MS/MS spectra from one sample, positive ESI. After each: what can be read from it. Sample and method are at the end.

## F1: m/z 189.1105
83.081 (6), 97.097 (14), 107.080 (3), 125.093 (48), 126.095 (4), 135.076 (2), 143.102 (3), 153.090 (6, C9H13O2+ (2 H2O lost)), 171.099 (29, C9H15O3+ (H2O lost)), 172.103 (2), 189.111 (100, C9H17O4+ (precursor))
Identity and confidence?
[M+H]+, C9H16O4, O=C(O)CCCCCCCC(=O)O, Azelaic acid [level 2] Stereochemistry is not determined. (Fatty Acyls). Eluted at 168 s.

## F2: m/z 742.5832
108.089 (15), 173.117 (15, C9H17O3+), 175.131 (12, C9H19O3+), 233.178 (14), 250.253 (19, C17H32N+), 262.253 (80, C18H32N+), 263.255 (16), 295.149 (12, C23H19+), 433.288 (14), 532.513 (17), 544.511 (72, C36H66NO2+), 545.508 (30), 562.515 (70, C36H68NO3+), 563.529 (53), 607.399 (15), 663.472 (20), 685.442 (15), 724.571 (100, C42H78NO8+ (H2O lost)), 725.576 (53), 726.568 (30), 739.575 (24), 740.551 (12)
Which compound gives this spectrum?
Likely formula C42H79NO9 ([M+H]+, ion C42H80NO9+). Likely class: Sphingolipids. (p = 0.94). Eluted at 388 s.

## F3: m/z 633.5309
141.124 (4), 165.123 (4), 245.227 (11, C18H29+), 253.253 (5, C17H33O+), 263.236 (16, C18H31O+), 279.233 (4, C18H31O2+), 281.247 (60, C18H33O2+), 282.251 (10), 297.241 (9, C18H33O3+), 299.258 (100, C18H35O3+), 300.262 (22), 317.268 (20, C18H37O4+), 318.271 (7), 337.106 (4)
Best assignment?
The ion is C36H73O8+. Likely class: Fatty Acyls. (p = 1.00). Eluted at 255 s.

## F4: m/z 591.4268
411.362 (100, C29H47O+), 412.365 (34), 413.369 (5), 429.373 (9, C29H49O2+), 589.429 (29), 591.425 (13, C35H59O7+ (precursor))
Best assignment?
Likely formula C35H58O7 ([M+H]+, ion C35H59O7+). (p = 0.95). Eluted at 316 s.
Structure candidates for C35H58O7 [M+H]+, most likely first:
CCC(CCC(C)C1CCC2C3C(=O)C=C4CC(OC5OC(CO)C(O)C(O)C5O)CCC4(C)C3CCC12C)C(C)C (47%)
something else (53%)

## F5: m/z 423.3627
109.097 (6), 121.097 (12), 123.113 (5), 135.112 (7), 137.130 (5), 147.114 (4), 149.131 (4, C11H17+), 175.145 (5), 191.178 (6, C14H23+), 201.162 (6, C15H21+), 205.157 (5, C14H21O+), 205.193 (12, C15H25+), 217.194 (11, C16H25+), 219.173 (26, C15H23O+), 231.211 (5, C17H27+), 259.204 (4, C18H27O+), 313.256 (5), 327.269 (57, C23H35O+ (C7H12 lost)), 328.272 (12), 339.269 (20, C24H35O+ (C6H12 lost)), 405.352 (4, C30H45+ (H2O lost)), 423.362 (100, C30H47O+ (precursor))
What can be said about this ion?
Ion formula probably C30H47O+. (p = 0.88). Eluted at 359 s.

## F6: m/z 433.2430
119.085 (5, C9H11+), 125.092 (12), 149.055 (5), 153.087 (8), 163.113 (7), 171.103 (15), 181.125 (4), 189.112 (23, C9H17O4+), 227.128 (84, C12H19O4+), 228.127 (8), 245.136 (100, C12H21O5+), 259.157 (5), 313.133 (5), 377.198 (5), 397.222 (34, C21H33O7+ (2 H2O lost)), 398.229 (8), 399.147 (5), 415.230 (45, C21H35O8+ (H2O lost)), 416.234 (6), 431.201 (13), 431.244 (9), 431.289 (4)
Best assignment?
Ion formula probably C21H37O9+. Eluted at 207 s.

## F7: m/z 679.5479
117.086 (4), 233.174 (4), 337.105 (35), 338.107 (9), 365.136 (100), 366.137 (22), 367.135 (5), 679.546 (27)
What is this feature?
Level 4: C37H68F2N8O | [M+H]+. Eluted at 402 s.

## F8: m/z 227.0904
99.040 (11), 140.044 (19), 148.162 (5), 151.073 (5, C9H11O2+ (C2H4O3 lost)), 153.041 (3), 155.068 (74, C8H11O3+ (C3H4O2 lost)), 156.071 (14), 164.058 (3), 173.079 (11, C8H13O4+ (C3H2O lost)), 181.047 (100, C9H9O4+ (C2H6O lost)), 181.082 (10), 182.052 (6), 209.081 (30, C11H13O4+ (H2O lost)), 210.086 (6), 211.132 (10), 227.091 (98, C11H15O5+ (precursor))
Annotation?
Likely formula C11H14O5 ([M+H]+, ion C11H15O5+). Likely class: Organooxygen compounds. (p = 0.97). Eluted at 142 s.
Structure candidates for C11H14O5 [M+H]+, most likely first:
COc1cc(C(=O)CCO)cc(OC)c1O (33%)
3-hydroxy-1-(2-hydroxy-4,5-dimethoxyphenyl)propan-1-one, COc1cc(O)c(C(=O)CCO)cc1OC (15%)
3-hydroxy-1-(3-hydroxy-4,5-dimethoxyphenyl)propan-1-one, COc1cc(C(=O)CCO)cc(O)c1OC (6%)
3-hydroxy-1-(2-hydroxy-4,6-dimethoxyphenyl)propan-1-one, COc1cc(O)c(C(=O)CCO)c(OC)c1 (3%)
something else (43%)

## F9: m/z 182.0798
119.045 (5), 123.042 (22, C7H7O2+ (C2H5NO lost)), 124.046 (5), 136.073 (93), 147.042 (8, C9H7O2+ (H2O + NH3 lost)), 149.023 (3), 157.969 (3), 159.964 (12), 165.052 (100, C9H9O3+ (NH3 lost)), 166.055 (5), 182.081 (57, C9H12NO3+ (precursor))
Which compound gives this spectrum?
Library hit: Tyrosine; C9H11NO3; [M+H]+; NC(Cc1ccc(O)cc1)C(=O)O. (Carboxylic acids and derivatives). Eluted at 22 s.

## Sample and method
Organism or sample type: Homo sapiens
MS platform: maXis
Clinical group: healthy
Material: skin
Study: DrugMetabolism
Keywords: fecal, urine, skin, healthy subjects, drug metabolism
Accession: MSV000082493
